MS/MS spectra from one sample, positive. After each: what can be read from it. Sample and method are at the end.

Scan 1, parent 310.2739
285.1843; 27
268.2058; 27
267.1734; 54
265.1587; 24
253.1942; 137
253.1584; 26
252.2321; 77 C16H30NO+ loss of C3H6O
251.1791; 70
225.1274; 30
211.1479; 96
211.1116; 26
209.1346; 54
197.1327; 59
195.1171; 40
185.0957; 25
183.1163; 29
171.1163; 28
169.1009; 36
161.0957; 35
159.1166; 33
155.0852; 53
147.1163; 22
145.1007; 36
131.0854; 26
121.1007; 25
119.0855; 35
109.1015; 53 C8H13+
107.0856; 35
95.0861; 44 C7H11+
93.0703; 36
83.0858; 25
81.0701; 50 C6H9+
75.1003; 46
74.0970; 1000 C4H12N+
69.0704; 29
57.0705; 126 C4H9+
What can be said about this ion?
Ion formula C19H36NO2+; adduct and structure open. Estimated probability 0.98. RT 428 s.

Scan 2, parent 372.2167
355.2112; 151
354.2071; 564 C22H28NO3+ loss of H2O
327.1532; 38
315.1946; 43
297.1829; 38
296.1719; 107
295.1692; 457 C20H23O2+ loss of C2H7NO2
281.1892; 43
269.1896; 96 C19H25O+ loss of C3H5NO3
267.1734; 38
226.0947; 43
225.0912; 226 C15H13O2+ loss of C7H17NO2
217.8271; 105
211.1119; 31
197.0959; 50 C14H13O+ loss of C8H17NO3
187.1115; 35
171.1165; 36
159.1168; 42
149.0962; 94 C10H13O+
147.1167; 36
145.1017; 42
135.1164; 34
133.1013; 62
123.1172; 39
121.1012; 49
109.1008; 75 C8H13+
107.0860; 57 C8H11+
95.0860; 52 C7H11+
93.0703; 31
83.0859; 72 C6H11+
81.0704; 61 C6H9+
74.0970; 1000 C4H12N+
60.0451; 101 C2H6NO+
58.0658; 38
57.0706; 131 C4H9+
55.0549; 56 C4H7+
What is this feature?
Ion formula C22H30NO4+; adduct and structure open. Estimated probability 0.99. RT 445 s.

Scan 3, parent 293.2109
293.2086; 301 precursor
277.2155; 226
275.2003; 182 C18H27O2+ loss of H2O
263.0701; 398
219.8866; 215
163.1112; 330 C11H15O+ loss of C7H14O2
151.1116; 623 C10H15O+ loss of C8H14O2
147.1164; 192
137.0962; 360 C9H13O+ loss of C9H16O2
135.1170; 240
133.1012; 284
125.0961; 292 C8H13O+ loss of C10H16O2
123.1168; 238
121.1016; 324
119.0858; 377 C9H11+ loss of C9H18O3
111.0807; 1000 C7H11O+ loss of C11H18O2
109.1014; 653 C8H13+ loss of C10H16O3
109.0646; 171 C7H9O+ loss of C11H20O2
107.0857; 396 C8H11+ loss of C10H18O3
105.0699; 239 C8H9+ loss of C10H20O3
99.0806; 179 C6H11O+ loss of C12H18O2
97.1014; 226 C7H13+ loss of C11H16O3
97.0649; 185 C6H9O+ loss of C12H20O2
95.0859; 923 C7H11+ loss of C11H18O3
95.0496; 396 C6H7O+ loss of C12H22O2
93.0703; 555 C7H9+
91.0546; 240 C7H7+
83.0860; 471 C6H11+
81.0704; 674 C6H9+
79.0547; 273 C6H7+
71.0860; 172 C5H11+
69.0705; 337 C5H9+
67.0549; 704 C5H7+
57.0705; 239 C4H9+
55.0549; 506 C4H7+
55.0185; 747 C3H3O+
Annotation?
Ion formula C18H29O3+; adduct and structure open. Likely class: Fatty Acyls. Estimated probability 1.00. RT 449 s.

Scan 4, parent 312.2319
297.1844; 60
269.1898; 221 C19H25O+ loss of C2H5N
254.1978; 239
253.1948; 1000 C19H25+ loss of C2H5NO
251.1794; 87 C19H23+ loss of C2H7NO
213.1281; 49 C15H17O+ loss of C6H13N
212.1515; 144
211.1480; 729 C16H19+ loss of C5H11NO
209.1334; 55 C16H17+ loss of C5H13NO
199.1479; 59 C15H19+ loss of C6H11NO
197.1323; 292 C15H17+ loss of C6H13NO
187.1116; 253 C13H15O+ loss of C8H15N
185.1325; 96 C14H17+ loss of C7H13NO
183.1167; 109 C14H15+ loss of C7H15NO
173.1324; 148
171.1171; 76 C13H15+ loss of C8H15NO
169.1013; 122 C13H13+ loss of C8H17NO
159.1166; 114
157.1014; 57 C12H13+ loss of C9H17NO
156.0890; 69
155.0855; 502 C12H11+ loss of C9H19NO
147.0804; 95 C10H11O+ loss of C11H19N
145.1012; 64
143.0853; 73 C11H11+ loss of C10H19NO
133.1013; 82
131.0856; 72
121.1014; 98
119.0858; 56 C9H11+ loss of C12H19NO
109.1014; 68 C8H13+
107.0856; 70 C8H11+
95.0859; 103 C7H11+
93.0705; 79 C7H9+
81.0704; 106 C6H9+
74.0972; 67 C4H12N+
69.0707; 49 C5H9+
60.0450; 145 C2H6NO+
Identity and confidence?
Ion formula C21H30NO+; adduct and structure open. Estimated probability 0.94. RT 430 s.

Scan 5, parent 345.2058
345.2037; 89 precursor
303.1226; 31
286.1886; 20
285.1848; 82 C19H25O2+ loss of C2H4O2
267.1740; 39
258.1207; 21
257.1172; 98 C16H17O3+ loss of C5H12O
229.1225; 46 C15H17O2+ loss of C6H12O2
227.1430; 89 C16H19O+ loss of C5H10O3
215.1067; 68 C14H15O2+ loss of C7H14O2
204.1100; 167
203.1066; 1000 C13H15O2+ loss of C8H14O2
191.1794; 30
171.0805; 138 C12H11O+ loss of C9H18O3
161.0963; 23
157.1011; 34
157.0648; 25
145.0648; 20
121.1014; 23
109.1016; 28
107.0858; 27
95.0860; 33
81.0704; 29
60.0451; 58
59.0499; 102 C3H7O+
What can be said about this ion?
Likely formula C21H28O4 ([M+H]+, ion C21H29O4+). Likely class: Prenol lipids. Estimated probability 0.93. RT 445 s.
Chance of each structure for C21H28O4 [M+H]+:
- Methyl 15-hydroxy-7-oxodehydroabietate, COC(=O)C1(C)CCCC2(C)c3ccc(C(C)(C)O)cc3C(=O)CC12 (38%)
- COC(=O)C1(C)CCCC2(C)c3cc(OC)c(C(C)=O)cc3CCC12 (27%)
- COC(=O)C1(C)CCCC2(C)c3cc(O)c(C(C)C)cc3C(=O)CC12 (5%)
- not listed (30%)

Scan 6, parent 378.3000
235.2057; 21
191.1794; 166 C14H23+ loss of C9H17NO3
175.1482; 23
147.1169; 29
145.1015; 22
135.1169; 36
133.1015; 30
121.1010; 47
119.0859; 24
109.1013; 32
107.0857; 42 C8H11+
95.0860; 34
93.0703; 23
86.0606; 44
81.0703; 33
75.1001; 38
74.0970; 1000
57.0706; 97 C4H9+
Annotation?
Ion formula C23H40NO3+; adduct and structure open. Estimated probability 0.97. RT 447 s.

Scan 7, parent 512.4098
454.3764; 163
453.3727; 394 C31H49O2+ loss of C2H5NO
435.3633; 198 C31H47O+ loss of C2H7NO2
422.3491; 122
421.3468; 378 C30H45O+ loss of C3H9NO2
403.3364; 138 C30H43+ loss of C3H11NO3
299.2366; 142 C21H31O+
281.2261; 126 C21H29+
267.2110; 228 C20H27+
253.1951; 121 C19H25+
229.1953; 162 C17H25+
227.1795; 251 C17H23+
201.1650; 117 C15H21+
187.1483; 120 C14H19+
179.1430; 180 C12H19O+
177.1638; 334 C13H21+
176.1517; 136
175.1481; 1000 C13H19+
173.1327; 200
171.1168; 134 C13H15+
161.1325; 292 C12H17+
159.1168; 152
149.1326; 116 C11H17+
147.1167; 221
145.1014; 153
135.1169; 382
133.1012; 285
123.1170; 164
121.1014; 310
119.0858; 249 C9H11+
109.1014; 248 C8H13+
107.0858; 293 C8H11+
95.0860; 269 C7H11+
93.0704; 159 C7H9+
81.0704; 152 C6H9+
74.0970; 436 C4H12N+
What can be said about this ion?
Ion formula probably C33H54NO3+. Estimated probability 0.84. RT 453 s.

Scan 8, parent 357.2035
357.2032; 1000 precursor
312.2326; 17
301.2088; 17
300.2033; 131
299.2001; 630 C20H27O2+ loss of H3NaO2
270.1840; 17
254.1982; 41
253.1948; 187 C19H25+ loss of CH5NaO4
230.1540; 37
217.1213; 16
211.1477; 38 C16H19+ loss of C4H11NaO4
197.1325; 63 C15H17+ loss of C5H13NaO4
193.1220; 29 C12H17O2+ loss of C8H13NaO2
188.1068; 39
183.1167; 47 C14H15+ loss of C6H15NaO4
172.1201; 35
171.1167; 240 C13H15+ loss of C7H15NaO4
169.1006; 15
159.1167; 28
157.1013; 51 C12H13+
147.1167; 76
145.1011; 100
143.0856; 26 C11H11+
135.1169; 22
133.1013; 45
132.0892; 28
131.0855; 315
129.0696; 15
121.1013; 165
109.1014; 97 C8H13+
107.0858; 138 C8H11+
105.0702; 18
95.0859; 41 C7H11+
93.0701; 24
74.0970; 55
60.0448; 16
What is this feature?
Likely formula C20H30O4 ([M+Na]+, ion C20H30NaO4+). Estimated probability 0.93. RT 443 s.

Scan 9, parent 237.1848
237.1849; 183 precursor
219.1745; 245 C15H23O+ loss of H2O
218.9305; 289
201.1642; 120 C15H21+ loss of 2 H2O
197.1328; 163
195.1162; 170
179.1430; 122 C12H19O+ loss of C3H6O
163.1116; 109 C11H15O+ loss of C4H10O
161.1324; 170 C12H17+ loss of C3H8O2
155.0859; 96
149.1323; 439 C11H17+ loss of C4H8O2
149.0962; 129 C10H13O+ loss of C5H12O
147.1166; 390
145.1014; 266
135.1167; 220
133.1015; 265
131.0850; 102
127.1118; 113 C8H15O+ loss of C7H10O
123.1170; 150
121.1009; 342
119.0857; 214 C9H11+ loss of C6H14O2
109.1014; 381 C8H13+ loss of C7H12O2
107.0859; 352 C8H11+ loss of C7H14O2
105.0702; 174 C8H9+ loss of C7H16O2
97.0651; 110 C6H9O+ loss of C9H16O
95.0858; 482 C7H11+ loss of C8H14O2
93.0704; 331 C7H9+ loss of C8H16O2
91.0547; 235 C7H7+ loss of C8H18O2
89.0603; 540
83.0860; 141 C6H11+ loss of C9H14O2
83.0495; 115 C5H7O+ loss of C10H18O
81.0705; 362 C6H9+ loss of C9H16O2
71.0498; 1000 C4H7O+ loss of C11H18O
69.0706; 275 C5H9+ loss of C10H16O2
67.0548; 149 C5H7+ loss of C10H18O2
57.0706; 190 C4H9+ loss of C11H16O2
What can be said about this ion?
Ion formula C15H25O2+; adduct and structure open. Estimated probability 1.00. RT 429 s.

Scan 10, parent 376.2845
361.2009; 36
319.2264; 32
245.1504; 28
191.1797; 37
175.1112; 32
159.1169; 30
149.0963; 21
147.1165; 28
133.1012; 33
129.0911; 40 C7H13O2+
121.1013; 32
119.0854; 22
111.0804; 23
109.1014; 26
107.0857; 44 C8H11+
95.0858; 34
83.0861; 37
81.0703; 31
75.1003; 45
74.0970; 1000 C4H12N+
57.0706; 104 C4H9+
Best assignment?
Ion formula C23H38NO3+; adduct and structure open. Estimated probability 0.99. RT 442 s.

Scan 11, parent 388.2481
330.2128; 29
329.2117; 128 C21H29O3+ loss of C2H5NO
269.1907; 107 C19H25O+ loss of C4H9NO3
213.1268; 25
199.1124; 32
187.1120; 120 C13H15O+
173.1323; 30
173.0963; 31
171.1170; 35
163.1110; 34
161.1333; 29
161.0960; 25
159.1178; 35
149.0965; 33
149.0235; 57 C8H5O3+
148.0839; 77
147.1169; 54
147.0804; 633 C10H11O+
145.1010; 25
135.1174; 41
133.1012; 53
125.0969; 24
121.1012; 48
119.0860; 40
109.1014; 70 C8H13+
107.0857; 79 C8H11+
105.0703; 36
95.0860; 90 C7H11+
93.0704; 68 C7H9+
81.0703; 44 C6H9+
79.0551; 25
75.1004; 48
74.0970; 1000
71.0866; 25
69.0702; 27
57.0706; 104 C4H9+
What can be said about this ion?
Ion formula C23H34NO4+; adduct and structure open. Estimated probability 0.97. RT 435 s.

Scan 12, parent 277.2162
277.2160; 185 precursor
260.0644; 169
259.2050; 103
241.1947; 96 C18H25+ loss of 2 H2O
231.1742; 103 C16H23O+ loss of C2H6O
218.9110; 132
205.1583; 87 C14H21O+ loss of C4H8O
201.1636; 158 C15H21+ loss of C3H8O2
185.1322; 90
173.1323; 114
161.1324; 110 C12H17+ loss of C6H12O2
159.1170; 106
147.1171; 133
145.1011; 126
135.1171; 143
133.1015; 163
123.1169; 125
123.0807; 169 C8H11O+ loss of C10H18O
121.1014; 312
119.0856; 174 C9H11+ loss of C9H18O2
109.1015; 259 C8H13+ loss of C10H16O2
109.0648; 100 C7H9O+ loss of C11H20O
107.0859; 315 C8H11+ loss of C10H18O2
105.0702; 150 C8H9+ loss of C10H20O2
99.0445; 1000 C5H7O2+ loss of C13H22
97.0651; 95 C6H9O+ loss of C12H20O
95.0860; 385 C7H11+ loss of C11H18O2
93.0704; 230 C7H9+ loss of C11H20O2
85.0652; 83 C5H9O+ loss of C13H20O
81.0705; 282 C6H9+ loss of C12H20O2
79.0547; 125 C6H7+ loss of C12H22O2
71.0498; 320 C4H7O+
69.0705; 146 C5H9+
67.0548; 123 C5H7+
60.0450; 155
57.0705; 87 C4H9+
Identity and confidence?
Ion formula C18H29O2+; adduct and structure open. Estimated probability 1.00. RT 440 s.

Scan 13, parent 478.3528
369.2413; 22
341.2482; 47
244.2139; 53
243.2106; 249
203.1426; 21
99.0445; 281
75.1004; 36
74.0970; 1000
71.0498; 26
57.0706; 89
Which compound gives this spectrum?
No annotation. RT 455 s.

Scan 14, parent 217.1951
217.1951; 1000 precursor
201.1635; 90 C15H21+ loss of CH4
199.1479; 54
194.9433; 79
175.1484; 101 C13H19+ loss of C3H6
175.1120; 56
173.1321; 82
171.1164; 80
163.0757; 52
161.1324; 434 C12H17+ loss of C4H8
161.0959; 74
159.1170; 122
157.1009; 57
147.1168; 234
147.0804; 62
145.1009; 76
135.1167; 84
135.0805; 72
133.1013; 131
131.0857; 89
123.1169; 202
121.1015; 200
119.0856; 241 C9H11+ loss of C7H14
109.1015; 320 C8H13+ loss of C8H12
107.0859; 152 C8H11+ loss of C8H14
105.0703; 176 C8H9+ loss of C8H16
95.0859; 241 C7H11+ loss of C9H14
93.0703; 127 C7H9+ loss of C9H16
93.0340; 156
91.0547; 56 C7H7+ loss of C9H18
83.0860; 56 C6H11+ loss of C10H14
81.0704; 146 C6H9+ loss of C10H16
80.9483; 56
69.0704; 137 C5H9+ loss of C11H16
67.0548; 65 C5H7+ loss of C11H18
55.0550; 60 C4H7+ loss of C12H18
Which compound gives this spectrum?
Ion formula C16H25+; adduct and structure open. Estimated probability 1.00. RT 437 s.

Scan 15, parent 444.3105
415.2143; 23
379.1846; 106
372.1870; 22
371.1866; 53
359.0289; 21
333.2037; 27
303.3214; 20
269.1901; 27
211.1491; 23
173.1323; 21
147.0804; 24
145.1015; 26
135.1171; 30
133.1015; 40
121.1015; 27
119.0854; 32
109.1014; 44 C8H13+
107.0856; 43 C8H11+
105.0700; 23
95.0858; 40
93.0702; 29
91.0576; 33
81.0704; 29
75.1003; 62
74.0970; 1000
73.0475; 35
57.0706; 92 C4H9+
Annotation?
Ion formula C27H42NO4+; adduct and structure open. Estimated probability 0.98. RT 452 s.

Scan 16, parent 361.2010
344.1940; 173
343.1900; 625 C21H27O4+ loss of H2O
303.1940; 62
301.1784; 109
285.1826; 52
284.1711; 68
283.1695; 210 C19H23O2+ loss of C2H6O3
255.1369; 62
241.1586; 163 C17H21O+ loss of C4H8O4
228.1099; 55
227.1066; 220 C15H15O2+ loss of C6H14O3
213.0907; 117 C14H13O2+ loss of C7H16O3
202.0942; 155
201.0910; 1000 C13H13O2+ loss of C8H16O3
191.1788; 56 C14H23+ loss of C7H6O5
179.0699; 63 C10H11O3+ loss of C11H18O2
163.1476; 56 C12H19+ loss of C9H10O5
159.1165; 53
151.1114; 71 C10H15O+
149.1324; 62 C11H17+
147.1172; 87
145.1009; 53
133.1011; 81
123.1167; 70
121.1015; 130
119.0855; 83 C9H11+
109.1016; 102 C8H13+
107.0859; 169 C8H11+
105.0699; 60 C8H9+
95.0861; 115 C7H11+
93.0705; 107 C7H9+
81.0704; 92 C6H9+
74.0970; 339
71.0496; 60 C4H7O+
69.0703; 57 C5H9+
60.0448; 57
Identity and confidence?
Likely formula C21H28O5 ([M+H]+, ion C21H29O5+). Likely class: Prenol lipids. Estimated probability 0.96. RT 441 s.
Chance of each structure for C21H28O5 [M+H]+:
- COC(=O)C1(C)CCCC2(C)c3ccc(C(C)(C)OO)cc3C(=O)CC12 (7%)
- COC(=O)C1(C)CCCC2(C)c3cc(OC)cc(CCO)c3C(=O)CC12 (5%)
- not listed (88%)

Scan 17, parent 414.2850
352.2542; 42
351.2546; 129
334.2459; 67
333.2426; 249 C21H33O3+ loss of CH7NO3
291.2319; 109 C19H31O2+ loss of C3H9NO4
289.2156; 98
274.2245; 40
273.2213; 120 C19H29O+ loss of C3H11NO5
255.2106; 60 C19H27+ loss of C3H13NO6
231.2109; 39
229.1955; 52
191.1430; 103 C13H19O+
173.1326; 68
163.1483; 72 C12H19+
161.1328; 80 C12H17+
159.1169; 86
149.1324; 52 C11H17+
147.1168; 122
145.1009; 62
135.1165; 41
133.1012; 40
130.0944; 73
129.0912; 1000 C7H13O2+
121.1014; 55
119.0859; 38
111.0809; 138 C7H11O+
109.1014; 48 C8H13+
107.0857; 55 C8H11+
105.0704; 41 C8H9+
95.0861; 74 C7H11+
83.0861; 250 C6H11+
81.0704; 84 C6H9+
74.0971; 360
69.0706; 76 C5H9+
57.0706; 49 C4H9+
55.0551; 39
Best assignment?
Ion formula C22H40NO6+; adduct and structure open. Estimated probability 0.99. RT 433 s.

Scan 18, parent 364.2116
321.2073; 81 C19H29O4+ loss of HNCO
303.1956; 167 C19H27O3+ loss of CH3NO2
301.1795; 155 C19H25O3+ loss of CH5NO2
283.1696; 94 C19H23O2+ loss of CH7NO3
229.1941; 69
205.1946; 79 C15H25+ loss of C5H5NO5
191.1792; 263 C14H23+ loss of C6H7NO5
179.0701; 433 C10H11O3+ loss of C10H19NO2
173.1319; 86
163.1482; 111 C12H19+
161.1322; 118 C12H17+
159.1167; 115
152.1152; 94
151.1117; 1000 C10H15O+
149.1324; 127 C11H17+
147.1173; 125
147.0806; 104 C10H11O+
145.1010; 96
137.1324; 79 C10H17+
135.1169; 131
134.1043; 69
133.1012; 751
123.1168; 265
121.1012; 255
119.0857; 161 C9H11+
109.1014; 281 C8H13+
107.0858; 572 C8H11+
105.0704; 145 C8H9+
95.0860; 313 C7H11+
93.0702; 163 C7H9+
89.0350; 92
81.0704; 217 C6H9+
74.0970; 710
69.0706; 119 C5H9+
60.0451; 165
57.0706; 107 C4H9+
Which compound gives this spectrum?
Ion formula C20H30NO5+; adduct and structure open. Estimated probability 1.00. RT 446 s.

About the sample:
Source given for the study: environmental samples
MS platform: Q Exactive HF
Preparation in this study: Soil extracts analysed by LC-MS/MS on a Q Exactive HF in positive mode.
Sample: setting: forest; material: forest soil; method: positive mode LC-MS/MS, Q Exactive HF
Project: Tuebingen Forest Soil Meta-Metabolome
Keywords: Soil, Meta-Metabolome
